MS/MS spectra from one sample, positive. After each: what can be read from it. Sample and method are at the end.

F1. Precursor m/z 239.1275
> 79.055 5 (C6H7+ loss of C7H12O4)
> 81.070 8 (C6H9+ loss of C7H10O4)
> 85.065 5 (C5H9O+ loss of C8H10O3)
> 93.071 6
> 95.049 8 (C6H7O+ loss of C7H12O3)
> 95.086 8 (C7H11+ loss of C6H8O4)
> 97.065 6 (C6H9O+ loss of C7H10O3)
> 99.045 7 (C5H7O2+ loss of C8H12O2)
> 99.081 8 (C6H11O+ loss of C7H8O3)
> 105.034 100 (C7H5O+ loss of C6H14O3)
> 105.070 5 (C8H9+ loss of C5H10O4)
> 106.037 10
> 107.086 9 (C8H11+ loss of C5H8O4)
> 109.065 7 (C7H9O+ loss of C6H10O3)
> 109.101 5 (C8H13+ loss of C5H6O4)
> 119.086 5 (C9H11+ loss of C4H8O4)
> 121.102 5
> 123.044 5 (C7H7O2+ loss of C6H12O2)
> 123.081 11
> 133.103 5
> 147.119 4
> 153.091 9 (C9H13O2+ loss of C4H6O2)
> 163.075 91 (C10H11O2+ loss of C3H8O2)
> 164.079 13
> 221.118 5 (C13H17O3+ loss of H2O)
> 221.153 6
> 222.153 5
> 239.126 5 (precursor)
Interpretation: Ion C13H19O4+, likely [M+H]+ of C13H18O4; structure open. Likely class: Benzene and substituted derivatives. (p = 0.91). It comes off at 235 s.

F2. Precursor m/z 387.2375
> 79.055 21 (C6H7+)
> 81.070 17 (C6H9+)
> 83.087 27
> 93.070 11 (C7H9+)
> 95.086 10 (C7H11+)
> 97.102 81 (C7H13+)
> 99.044 10 (C5H7O2+)
> 107.086 34 (C8H11+)
> 109.102 9 (C8H13+)
> 111.081 10 (C7H11O+)
> 125.096 100
> 126.100 9
> 135.080 12
> 137.060 23 (C8H9O2+)
> 143.107 19 (C8H15O2+)
> 153.093 13
> 165.091 10 (C10H13O2+)
> 167.070 17 (C9H11O3+)
> 171.101 11 (C9H15O3+)
> 183.104 9
> 189.112 64 (C9H17O4+ loss of C11H18O3)
> 190.115 8
> 199.133 9 (C11H19O3+ loss of C9H16O4)
> 227.131 16
> 305.080 9
> 337.106 14
> 368.243 9
> 387.237 50 (precursor)
Interpretation: Composition C20H35O7+; not identified further. (p = 0.97). It comes off at 234 s.

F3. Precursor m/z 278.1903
> 81.070 2
> 84.081 7 (C5H10N+ loss of C15H14)
> 91.055 31 (C7H7+ loss of C13H17N)
> 92.058 3
> 93.070 3
> 95.086 3
> 105.070 27 (C8H9+ loss of C12H15N)
> 106.074 2
> 107.086 3
> 109.065 3
> 117.070 24 (C9H9+ loss of C11H15N)
> 118.073 3
> 119.086 2
> 121.101 2
> 123.080 2
> 129.070 3 (C10H9+ loss of C10H15N)
> 149.023 7
> 151.112 2
> 155.085 8 (C12H11+ loss of C8H13N)
> 178.078 3
> 179.085 3 (C14H11+ loss of C6H13N)
> 191.085 13 (C15H11+ loss of C5H13N)
> 192.089 2
> 205.101 6 (C16H13+ loss of C4H11N)
> 218.109 6 (C17H14+•)
> 233.132 39 (C18H17+ loss of C2H7N)
> 234.135 9
> 278.190 100 (precursor)
Interpretation: Tentative: Amitriptyline (C20H23N, [M+H]+), CN(C)CCC=C1c2ccccc2CCc2ccccc21, or a close isomer. It comes off at 234 s.

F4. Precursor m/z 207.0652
> 91.055 15 (C7H7+ loss of C4H4O4)
> 93.034 7 (C6H5O+ loss of C5H6O3)
> 93.070 8 (C7H9+ loss of C4H2O4)
> 95.050 6 (C6H7O+ loss of C5H4O3)
> 99.044 4 (C5H7O2+ loss of C6H4O2)
> 103.055 5 (C8H7+ loss of C3H4O4)
> 106.042 12 (C7H6O+•)
> 119.049 22 (C8H7O+ loss of C3H4O3)
> 121.065 20 (C8H9O+ loss of C3H2O3)
> 123.044 4 (C7H7O2+ loss of C4H4O2)
> 123.081 11
> 125.060 5 (C7H9O2+ loss of C4H2O2)
> 136.052 8 (C8H8O2+•)
> 147.044 26 (C9H7O2+ loss of C2H4O2)
> 149.023 5 (C8H5O3+ loss of C3H6O)
> 149.060 31 (C9H9O2+ loss of C2H2O2)
> 149.096 6
> 151.075 18 (C9H11O2+ loss of C2O2)
> 151.111 4
> 153.091 7
> 164.047 27 (C9H8O3+•)
> 174.031 5 (C10H6O3+•)
> 177.054 15 (C10H9O3+ loss of CH2O)
> 179.070 33 (C10H11O3+ loss of CO)
> 180.074 5
> 181.086 5
> 192.042 12 (C10H8O4+•)
> 207.065 100 (precursor)
Interpretation: Composition C11H11O4+; not identified further. (p = 1.00). It comes off at 234 s.

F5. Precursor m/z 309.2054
> 81.070 24 (C6H9+)
> 93.070 32 (C7H9+)
> 95.086 34 (C7H11+)
> 99.044 100 (C5H7O2+)
> 99.081 37 (C6H11O+)
> 105.070 19 (C8H9+)
> 107.086 38 (C8H11+)
> 109.066 25
> 109.102 26 (C8H13+)
> 111.082 22
> 119.087 26
> 121.101 27
> 123.081 35
> 125.096 43
> 133.101 19 (C10H13+ loss of C8H16O4)
> 135.080 22
> 137.096 20 (C9H13O+ loss of C9H16O3)
> 147.117 19 (C11H15+ loss of C7H14O4)
> 149.023 57 (C8H5O3+ loss of C10H24O)
> 149.096 27 (C10H13O+ loss of C8H16O3)
> 151.112 32 (C10H15O+ loss of C8H14O3)
> 163.112 23 (C11H15O+ loss of C7H14O3)
> 175.075 30
> 248.164 39
> 273.189 21
> 291.200 38
> 293.179 19
> 309.210 31 (precursor)
Interpretation: Composition C18H29O4+; not identified further. (p = 1.00). It comes off at 235 s.

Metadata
Species named by the depositors: Bike
Instrument: Q Exactive
Study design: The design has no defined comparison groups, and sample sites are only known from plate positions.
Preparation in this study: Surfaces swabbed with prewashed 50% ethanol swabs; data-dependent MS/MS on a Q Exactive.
Material: swab of bike, helmet or lock surface
Extract: 50% ethanol swab
Setting: bike and helmet surfaces
Data set: Wide MS Course Human Habitat Group 1
Accession: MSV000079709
